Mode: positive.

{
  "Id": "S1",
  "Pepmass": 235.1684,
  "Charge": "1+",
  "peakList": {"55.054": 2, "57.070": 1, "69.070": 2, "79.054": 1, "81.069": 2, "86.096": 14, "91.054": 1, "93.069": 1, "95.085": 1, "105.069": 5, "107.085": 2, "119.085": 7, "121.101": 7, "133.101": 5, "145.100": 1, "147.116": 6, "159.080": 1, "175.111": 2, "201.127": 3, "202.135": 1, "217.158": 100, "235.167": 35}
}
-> Precursor ion composition C15H23O2+; no structure assigned. RT = 6.0 min.
Fragment ions: 235.167: precursor; 217.158: C15H21O+ (H2O lost); 147.116: C11H15+ (C4H8O2 lost); 133.101: C10H13+; 121.101: C9H13+; 119.085: C9H11+; 105.069: C8H9+

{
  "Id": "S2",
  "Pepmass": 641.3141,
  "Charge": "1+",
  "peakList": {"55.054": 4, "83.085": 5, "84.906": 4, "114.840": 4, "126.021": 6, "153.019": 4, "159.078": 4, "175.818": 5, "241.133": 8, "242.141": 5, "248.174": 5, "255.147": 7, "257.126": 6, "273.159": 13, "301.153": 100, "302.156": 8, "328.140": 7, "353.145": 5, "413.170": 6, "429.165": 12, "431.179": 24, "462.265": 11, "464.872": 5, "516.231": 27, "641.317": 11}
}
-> No annotation. RT = 6.0 min

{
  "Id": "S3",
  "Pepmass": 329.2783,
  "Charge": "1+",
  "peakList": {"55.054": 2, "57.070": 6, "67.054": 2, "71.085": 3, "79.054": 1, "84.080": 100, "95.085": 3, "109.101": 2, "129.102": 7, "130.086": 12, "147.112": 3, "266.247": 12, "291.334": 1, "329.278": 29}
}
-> Level 2: Lauroyl Lysine | C18H36N2O3 | [M+H]+ | CCCCCCCCCCCC(=O)NCCCCC(N)C(=O)O Alternative with the same formula: Lys-C12:0. RT = 6.0 min.
Fragment ions: 329.278: precursor; 266.247: C17H32NO+ (CH5NO2 lost); 147.112: C6H15N2O2+; 130.086: C6H12NO2+; 129.102: C6H13N2O+; 84.080: C5H10N+

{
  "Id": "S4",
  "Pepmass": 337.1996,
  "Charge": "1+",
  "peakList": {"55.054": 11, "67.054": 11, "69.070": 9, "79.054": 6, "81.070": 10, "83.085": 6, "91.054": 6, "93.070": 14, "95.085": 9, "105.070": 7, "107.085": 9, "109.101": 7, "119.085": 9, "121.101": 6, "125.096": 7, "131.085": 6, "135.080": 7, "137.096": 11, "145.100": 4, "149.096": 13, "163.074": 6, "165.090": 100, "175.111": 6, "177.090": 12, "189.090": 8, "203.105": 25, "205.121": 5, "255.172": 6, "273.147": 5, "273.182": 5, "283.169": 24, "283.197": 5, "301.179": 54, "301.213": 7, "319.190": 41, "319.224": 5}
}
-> C19H29O5+; most likely C19H28O5 as [M+H]+. No structure assigned. RT = 6.1 min.
Fragment ions: 319.190: C19H27O4+ (H2O lost); 301.179: C19H25O3+ (2 H2O lost); 283.169: C19H23O2+ (3 H2O lost); 273.182: C18H25O2+ (CH2O2 + H2O lost); 273.147: C17H21O3+ (C2H8O2 lost); 255.172: C18H23O+ (CH6O4 lost); 205.121: C13H17O2+; 203.105: C13H15O2+; 189.090: C12H13O2+; 177.090: C11H13O2+; 175.111: C12H15O+; 165.090: C10H13O2+; 163.074: C10H11O2+; 149.096: C10H13O+; 145.100: C11H13+; 137.096: C9H13O+; 135.080: C9H11O+; 131.085: C10H11+; 125.096: C8H13O+; 121.101: C9H13+; 119.085: C9H11+; 109.101: C8H13+; 107.085: C8H11+; 105.070: C8H9+; 95.085: C7H11+; 93.070: C7H9+; 91.054: C7H7+; 83.085: C6H11+; 81.070: C6H9+; 79.054: C6H7+; 69.070: C5H9+; 67.054: C5H7+; 55.054: C4H7+

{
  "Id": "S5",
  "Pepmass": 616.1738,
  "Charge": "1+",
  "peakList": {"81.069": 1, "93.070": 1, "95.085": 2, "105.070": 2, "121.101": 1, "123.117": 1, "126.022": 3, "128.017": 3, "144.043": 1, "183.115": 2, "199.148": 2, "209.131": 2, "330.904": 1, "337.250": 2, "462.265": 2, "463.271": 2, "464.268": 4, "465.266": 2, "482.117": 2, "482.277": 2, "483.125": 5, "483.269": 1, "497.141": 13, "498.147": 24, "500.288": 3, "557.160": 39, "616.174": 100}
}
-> Not annotated. RT = 6.1 min

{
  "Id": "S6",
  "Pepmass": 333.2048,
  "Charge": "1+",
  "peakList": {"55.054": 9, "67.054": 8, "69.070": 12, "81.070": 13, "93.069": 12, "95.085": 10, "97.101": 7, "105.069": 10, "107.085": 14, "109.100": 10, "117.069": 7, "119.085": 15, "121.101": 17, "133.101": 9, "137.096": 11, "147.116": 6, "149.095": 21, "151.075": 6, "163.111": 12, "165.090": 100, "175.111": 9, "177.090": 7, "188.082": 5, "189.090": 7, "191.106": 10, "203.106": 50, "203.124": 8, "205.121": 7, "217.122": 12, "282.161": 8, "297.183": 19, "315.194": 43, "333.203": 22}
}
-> Ion formula C20H29O4+; adduct and structure open. RT = 6.3 min.
Fragment ions: 333.203: precursor; 315.194: C20H27O3+ (H2O lost); 297.183: C20H25O2+ (2 H2O lost); 217.122: C14H17O2+; 205.121: C13H17O2+; 203.106: C13H15O2+; 191.106: C12H15O2+; 189.090: C12H13O2+; 177.090: C11H13O2+; 175.111: C12H15O+; 165.090: C10H13O2+; 163.111: C11H15O+; 151.075: C9H11O2+; 149.095: C10H13O+; 147.116: C11H15+; 137.096: C9H13O+; 133.101: C10H13+; 121.101: C9H13+; 119.085: C9H11+; 117.069: C9H9+; 109.100: C8H13+; 107.085: C8H11+; 105.069: C8H9+; 97.101: C7H13+; 95.085: C7H11+; 93.069: C7H9+; 81.070: C6H9+; 69.070: C5H9+; 67.054: C5H7+; 55.054: C4H7+

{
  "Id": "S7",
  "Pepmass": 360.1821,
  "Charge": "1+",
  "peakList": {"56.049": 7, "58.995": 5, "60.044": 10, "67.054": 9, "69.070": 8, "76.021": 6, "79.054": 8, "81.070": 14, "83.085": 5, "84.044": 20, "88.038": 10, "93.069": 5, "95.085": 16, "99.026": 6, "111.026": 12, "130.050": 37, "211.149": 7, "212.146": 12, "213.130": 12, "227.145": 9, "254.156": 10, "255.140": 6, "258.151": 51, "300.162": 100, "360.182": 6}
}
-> C17H30NO5S+; most likely C17H29NO5S as [M+H]+. No structure assigned. Likely class: Carboxylic acids and derivatives. RT = 6.3 min.
Fragment ions: 360.182: precursor; 300.162: C15H26NO3S+ (C2H4O2 lost); 258.151: C13H24NO2S+; 255.140: C14H23O2S+; 254.156: C14H24NOS+; 227.145: C13H23OS+; 213.130: C12H21OS+; 212.146: C12H22NS+; 211.149: C13H23S+; 130.050: C5H8NO3+; 111.026: C6H7S+; 99.026: C5H7S+; 95.085: C7H11+; 93.069: C7H9+; 88.038: C3H6NO2+; 84.044: C4H6NO+; 83.085: C6H11+; 81.070: C6H9+; 79.054: C6H7+; 76.021: C2H6NS+; 69.070: C5H9+; 67.054: C5H7+; 60.044: C2H6NO+; 58.995: C2H3S+; 56.049: C3H6N+
Chance of each structure for C17H29NO5S [M+H]+: CCCCCCCCC1OC(=O)CC1SCC(NC(C)=O)C(=O)O (in silico): 17%; other: 83%

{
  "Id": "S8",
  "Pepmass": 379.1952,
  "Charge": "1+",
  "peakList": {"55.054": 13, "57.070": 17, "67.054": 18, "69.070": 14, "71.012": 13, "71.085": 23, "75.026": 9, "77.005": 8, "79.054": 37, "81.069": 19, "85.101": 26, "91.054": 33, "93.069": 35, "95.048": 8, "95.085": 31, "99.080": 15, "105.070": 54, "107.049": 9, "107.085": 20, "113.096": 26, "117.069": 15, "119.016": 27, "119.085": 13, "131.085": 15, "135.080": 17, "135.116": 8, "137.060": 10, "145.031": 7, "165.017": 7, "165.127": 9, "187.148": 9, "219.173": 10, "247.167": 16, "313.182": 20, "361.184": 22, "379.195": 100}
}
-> Formula only (level 4): ion C17H31O9+; adduct uncertain. RT = 6.4 min.
Fragment ions: 379.195: precursor; 361.184: C17H29O8+ (H2O lost); 247.167: C16H23O2+; 219.173: C15H23O+; 187.148: C14H19+; 165.127: C11H17O+; 165.017: C8H5O4+; 137.060: C8H9O2+; 135.116: C10H15+; 135.080: C9H11O+; 131.085: C10H11+; 119.085: C9H11+; 117.069: C9H9+; 113.096: C7H13O+; 107.085: C8H11+; 107.049: C7H7O+; 105.070: C8H9+; 99.080: C6H11O+; 95.085: C7H11+; 95.048: C6H7O+; 93.069: C7H9+; 91.054: C7H7+; 85.101: C6H13+; 81.069: C6H9+; 79.054: C6H7+; 71.085: C5H11+; 71.012: C3H3O2+; 69.070: C5H9+; 67.054: C5H7+; 57.070: C4H9+; 55.054: C4H7+

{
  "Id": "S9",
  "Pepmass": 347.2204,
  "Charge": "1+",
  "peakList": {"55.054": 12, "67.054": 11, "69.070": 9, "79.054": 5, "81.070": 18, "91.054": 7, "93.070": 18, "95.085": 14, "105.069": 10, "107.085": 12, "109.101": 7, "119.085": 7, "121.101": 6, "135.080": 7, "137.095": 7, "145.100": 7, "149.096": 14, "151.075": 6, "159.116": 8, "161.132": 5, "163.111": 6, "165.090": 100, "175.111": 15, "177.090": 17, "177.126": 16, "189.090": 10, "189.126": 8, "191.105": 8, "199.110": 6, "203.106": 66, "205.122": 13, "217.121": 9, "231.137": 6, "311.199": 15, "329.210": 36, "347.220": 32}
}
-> C21H31O4+; most likely C21H30O4 as [M+H]+. No structure assigned. RT = 6.6 min.
Fragment ions: 347.220: precursor; 329.210: C21H29O3+ (H2O lost); 311.199: C21H27O2+ (2 H2O lost); 231.137: C15H19O2+; 217.121: C14H17O2+; 205.122: C13H17O2+; 203.106: C13H15O2+; 199.110: C14H15O+; 191.105: C12H15O2+; 189.126: C13H17O+; 189.090: C12H13O2+; 177.126: C12H17O+; 177.090: C11H13O2+; 175.111: C12H15O+; 165.090: C10H13O2+; 163.111: C11H15O+; 161.132: C12H17+; 159.116: C12H15+; 151.075: C9H11O2+; 149.096: C10H13O+; 145.100: C11H13+; 137.095: C9H13O+; 135.080: C9H11O+; 121.101: C9H13+; 119.085: C9H11+; 109.101: C8H13+; 107.085: C8H11+; 105.069: C8H9+; 95.085: C7H11+; 93.070: C7H9+; 91.054: C7H7+; 81.070: C6H9+; 79.054: C6H7+; 69.070: C5H9+; 67.054: C5H7+; 55.054: C4H7+
Chance of each structure for C21H30O4 [M+H]+: Cc1c(C)c2c(c(C)c1O)C=CC(C)(CCCC(C)CCC(=O)O)O2 (in silico): 13%; other: 87%

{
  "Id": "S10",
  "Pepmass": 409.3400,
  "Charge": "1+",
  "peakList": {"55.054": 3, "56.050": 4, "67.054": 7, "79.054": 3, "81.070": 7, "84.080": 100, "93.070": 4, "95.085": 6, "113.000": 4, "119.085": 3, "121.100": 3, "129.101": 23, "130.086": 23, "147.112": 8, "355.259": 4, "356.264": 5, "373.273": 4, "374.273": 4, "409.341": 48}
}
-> C24H45N2O3+; most likely C24H44N2O3 as [M+H]+. No structure assigned. Likely class: Carboxylic acids and derivatives. RT = 6.6 min.
Fragment ions: 409.341: precursor; 147.112: C6H15N2O2+; 130.086: C6H12NO2+; 129.101: C6H13N2O+; 95.085: C7H11+; 93.070: C7H9+; 84.080: C5H10N+; 81.070: C6H9+; 67.054: C5H7+; 56.050: C3H6N+

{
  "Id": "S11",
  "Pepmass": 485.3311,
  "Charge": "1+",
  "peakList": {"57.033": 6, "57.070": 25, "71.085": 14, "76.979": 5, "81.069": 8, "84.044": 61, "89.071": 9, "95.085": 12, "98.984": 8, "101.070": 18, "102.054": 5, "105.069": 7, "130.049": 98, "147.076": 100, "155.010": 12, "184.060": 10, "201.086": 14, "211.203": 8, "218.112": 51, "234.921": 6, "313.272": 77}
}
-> C24H45N4O6+; most likely C24H44N4O6 as [M+H]+. No structure assigned. Likely class: Carboxylic acids and derivatives. RT = 7.0 min.
Fragment ions: 313.272: C19H37O3+; 218.112: C8H16N3O4+; 201.086: C8H13N2O4+; 184.060: C8H10NO4+; 147.076: C5H11N2O3+; 130.049: C5H8NO3+; 105.069: C8H9+; 102.054: C4H8NO2+; 101.070: C4H9N2O+; 95.085: C7H11+; 89.071: C3H9N2O+; 84.044: C4H6NO+; 81.069: C6H9+; 71.085: C5H11+; 57.070: C4H9+; 57.033: C3H5O+
Chance of each structure for C24H44N4O6 [M+H]+: CCCCCCCCCCCCCC(=O)NCC(=O)NC(C)C(=O)NC(CCC(N)=O)C(=O)O: 46%; other: 54%

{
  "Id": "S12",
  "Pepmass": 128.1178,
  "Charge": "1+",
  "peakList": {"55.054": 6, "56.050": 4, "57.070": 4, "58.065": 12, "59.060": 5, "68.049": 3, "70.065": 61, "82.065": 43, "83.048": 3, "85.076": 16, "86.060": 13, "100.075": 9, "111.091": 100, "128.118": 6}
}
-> Level 3: related to the [M+H]+ ion of 2-(Piperazin-1-yl)ethanamine, NCCN1CCNCC1, with -H2 (-2.0157 Da). That gives C6H13N3 ([M+H]+). The link is tentative. RT = 7.1 min.
Fragment ions: 128.118: precursor; 111.091: C6H11N2+ (NH3 lost); 85.076: C4H9N2+ (C2H5N lost); 82.065: C5H8N+ (CH6N2 lost); 70.065: C4H8N+ (C2H6N2 lost); 68.049: C4H6N+ (C2H8N2 lost); 58.065: C3H8N+ (C3H6N2 lost); 56.050: C3H6N+ (C3H8N2 lost)

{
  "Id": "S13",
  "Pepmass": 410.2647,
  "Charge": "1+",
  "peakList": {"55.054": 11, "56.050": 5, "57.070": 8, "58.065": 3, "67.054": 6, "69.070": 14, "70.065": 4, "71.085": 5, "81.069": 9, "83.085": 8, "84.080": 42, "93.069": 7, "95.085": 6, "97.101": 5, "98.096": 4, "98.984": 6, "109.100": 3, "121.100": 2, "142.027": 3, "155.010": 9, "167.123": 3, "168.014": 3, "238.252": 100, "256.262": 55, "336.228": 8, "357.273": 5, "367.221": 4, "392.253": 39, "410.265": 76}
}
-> [M+H]+ of LPE O-14:1, C19H40NO6P. RT = 7.1 min.
Fragment ions: 410.265: precursor; 392.253: C19H39NO5P+ (H2O lost); 367.221: C17H36O6P+ (C2H5N lost); 336.228: C16H35NO4P+ (C3H6O2 lost); 256.262: C16H34NO+; 238.252: C16H32N+; 155.010: C3H8O5P+; 98.984: H4O4P+; 98.096: C6H12N+; 97.101: C7H13+; 95.085: C7H11+; 93.069: C7H9+; 84.080: C5H10N+; 83.085: C6H11+; 81.069: C6H9+; 71.085: C5H11+; 69.070: C5H9+; 67.054: C5H7+; 57.070: C4H9+; 56.050: C3H6N+; 55.054: C4H7+

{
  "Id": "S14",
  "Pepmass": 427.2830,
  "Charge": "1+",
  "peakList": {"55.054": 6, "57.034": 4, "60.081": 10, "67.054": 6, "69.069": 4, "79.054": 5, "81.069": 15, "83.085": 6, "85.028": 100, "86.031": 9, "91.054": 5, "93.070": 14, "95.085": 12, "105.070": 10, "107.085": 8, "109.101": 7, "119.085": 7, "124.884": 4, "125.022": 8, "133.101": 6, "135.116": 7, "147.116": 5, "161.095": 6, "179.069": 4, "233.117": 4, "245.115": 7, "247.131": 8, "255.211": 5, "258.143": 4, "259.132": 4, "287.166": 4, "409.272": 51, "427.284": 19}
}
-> Tentative composition C27H39O4+. RT = 7.2 min.
Fragment ions: 427.284: precursor; 409.272: C27H37O3+ (H2O lost); 259.132: C16H19O3+; 255.211: C19H27+; 247.131: C15H19O3+; 245.115: C15H17O3+; 233.117: C14H17O3+; 161.095: C11H13O+; 147.116: C11H15+; 135.116: C10H15+; 133.101: C10H13+; 125.022: C6H5O3+; 119.085: C9H11+; 109.101: C8H13+; 107.085: C8H11+; 105.070: C8H9+; 95.085: C7H11+; 93.070: C7H9+; 91.054: C7H7+; 85.028: C4H5O2+; 83.085: C6H11+; 81.069: C6H9+; 79.054: C6H7+; 67.054: C5H7+; 57.034: C3H5O+; 55.054: C4H7+

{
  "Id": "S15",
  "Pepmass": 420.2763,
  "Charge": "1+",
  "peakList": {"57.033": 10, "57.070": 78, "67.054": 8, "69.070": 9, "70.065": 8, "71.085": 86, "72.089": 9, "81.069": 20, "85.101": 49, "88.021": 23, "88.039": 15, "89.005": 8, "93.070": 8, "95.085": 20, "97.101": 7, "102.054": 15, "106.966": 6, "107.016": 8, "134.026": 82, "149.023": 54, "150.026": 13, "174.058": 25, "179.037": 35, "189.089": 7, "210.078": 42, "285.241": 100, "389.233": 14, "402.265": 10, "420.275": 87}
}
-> C21H42NO5S+; most likely C21H41NO5S as [M+H]+. No structure assigned. Likely class: Carboxylic acids and derivatives. RT = 7.2 min.
Fragment ions: 420.275: precursor; 402.265: C21H40NO4S+ (H2O lost); 389.233: C20H37O5S+ (CH5N lost); 285.241: C17H33O3+; 210.078: C7H16NO4S+; 179.037: C6H11O4S+; 174.058: C7H12NO2S+; 149.023: C8H5O3+; 134.026: C4H8NO2S+; 107.016: C3H7O2S+; 102.054: C4H8NO2+; 97.101: C7H13+; 95.085: C7H11+; 93.070: C7H9+; 89.005: C3H5OS+; 88.039: C3H6NO2+; 88.021: C3H6NS+; 85.101: C6H13+; 81.069: C6H9+; 71.085: C5H11+; 70.065: C4H8N+; 69.070: C5H9+; 67.054: C5H7+; 57.070: C4H9+; 57.033: C3H5O+
Chance of each structure for C21H41NO5S [M+H]+: CCCCCCCCCCCCCC(=O)OCC(O)CSCC(NC)C(=O)O (in silico): 12%; other: 88%

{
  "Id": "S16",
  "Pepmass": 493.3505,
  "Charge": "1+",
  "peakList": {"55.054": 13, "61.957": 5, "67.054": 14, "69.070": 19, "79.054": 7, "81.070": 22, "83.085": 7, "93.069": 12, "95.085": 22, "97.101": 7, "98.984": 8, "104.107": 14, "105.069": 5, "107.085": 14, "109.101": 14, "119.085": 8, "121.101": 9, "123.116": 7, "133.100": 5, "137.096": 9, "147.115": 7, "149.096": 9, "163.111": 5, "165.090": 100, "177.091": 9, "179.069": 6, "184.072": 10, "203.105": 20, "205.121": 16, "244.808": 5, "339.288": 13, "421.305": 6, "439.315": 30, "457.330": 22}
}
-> C29H49O6+; most likely C29H48O6 as [M+H]+. No structure assigned. RT = 7.3 min.
Fragment ions: 457.330: C29H45O4+ (2 H2O lost); 339.288: C21H39O3+; 205.121: C13H17O2+; 203.105: C13H15O2+; 184.072: C9H12O4+•; 179.069: C10H11O3+; 177.091: C11H13O2+; 165.090: C10H13O2+; 163.111: C11H15O+; 149.096: C10H13O+; 147.115: C11H15+; 137.096: C9H13O+; 133.100: C10H13+; 123.116: C9H15+; 121.101: C9H13+; 119.085: C9H11+; 109.101: C8H13+; 107.085: C8H11+; 105.069: C8H9+; 97.101: C7H13+; 95.085: C7H11+; 93.069: C7H9+; 83.085: C6H11+; 81.070: C6H9+; 79.054: C6H7+; 69.070: C5H9+; 67.054: C5H7+; 55.054: C4H7+

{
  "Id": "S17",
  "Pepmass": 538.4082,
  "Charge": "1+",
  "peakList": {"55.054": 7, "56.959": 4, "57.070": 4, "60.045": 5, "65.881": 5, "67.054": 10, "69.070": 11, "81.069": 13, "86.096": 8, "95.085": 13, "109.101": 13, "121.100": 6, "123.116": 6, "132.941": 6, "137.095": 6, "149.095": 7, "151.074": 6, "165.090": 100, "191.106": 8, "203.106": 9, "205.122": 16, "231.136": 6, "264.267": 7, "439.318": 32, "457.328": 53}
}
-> C31H56NO6+; most likely C31H52O6 as [M+NH4]+. No structure assigned. Likely class: Prenol lipids. RT = 7.4 min.
Fragment ions: 457.328: C29H45O4+ (C2H11NO2 lost); 439.318: C29H43O3+ (C2H13NO3 lost); 264.267: C18H34N+; 231.136: C15H19O2+; 205.122: C13H17O2+; 203.106: C13H15O2+; 191.106: C12H15O2+; 165.090: C10H13O2+; 151.074: C9H11O2+; 149.095: C10H13O+; 137.095: C9H13O+; 123.116: C9H15+; 121.100: C9H13+; 109.101: C8H13+; 95.085: C7H11+; 81.069: C6H9+; 69.070: C5H9+; 67.054: C5H7+; 57.070: C4H9+; 55.054: C4H7+

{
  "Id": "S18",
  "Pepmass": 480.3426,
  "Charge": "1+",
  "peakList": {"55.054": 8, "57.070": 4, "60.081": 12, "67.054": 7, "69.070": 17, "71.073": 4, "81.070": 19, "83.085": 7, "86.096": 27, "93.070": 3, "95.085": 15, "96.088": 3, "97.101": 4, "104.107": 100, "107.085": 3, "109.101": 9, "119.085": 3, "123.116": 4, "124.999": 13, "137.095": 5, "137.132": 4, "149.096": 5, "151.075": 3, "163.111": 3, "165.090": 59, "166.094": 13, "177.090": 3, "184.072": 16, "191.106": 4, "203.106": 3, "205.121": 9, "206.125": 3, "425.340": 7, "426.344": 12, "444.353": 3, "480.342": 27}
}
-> C24H51NO6P+; most likely C24H50NO6P as [M+H]+. No structure assigned. Likely class: Glycerophospholipids. RT = 7.5 min.
Fragment ions: 480.342: precursor; 425.340: C22H50O5P+ (C2HNO lost); 205.121: C13H17O2+; 191.106: C12H15O2+; 184.072: C5H15NO4P+; 165.090: C10H13O2+; 149.096: C10H13O+; 137.095: C9H13O+; 124.999: C2H6O4P+; 109.101: C8H13+; 104.107: C5H14NO+; 97.101: C7H13+; 95.085: C7H11+; 86.096: C5H12N+; 83.085: C6H11+; 81.070: C6H9+; 69.070: C5H9+; 67.054: C5H7+; 60.081: C3H10N+; 55.054: C4H7+

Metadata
Source: Mus musculus
MS platform: Q Exactive
Dataset: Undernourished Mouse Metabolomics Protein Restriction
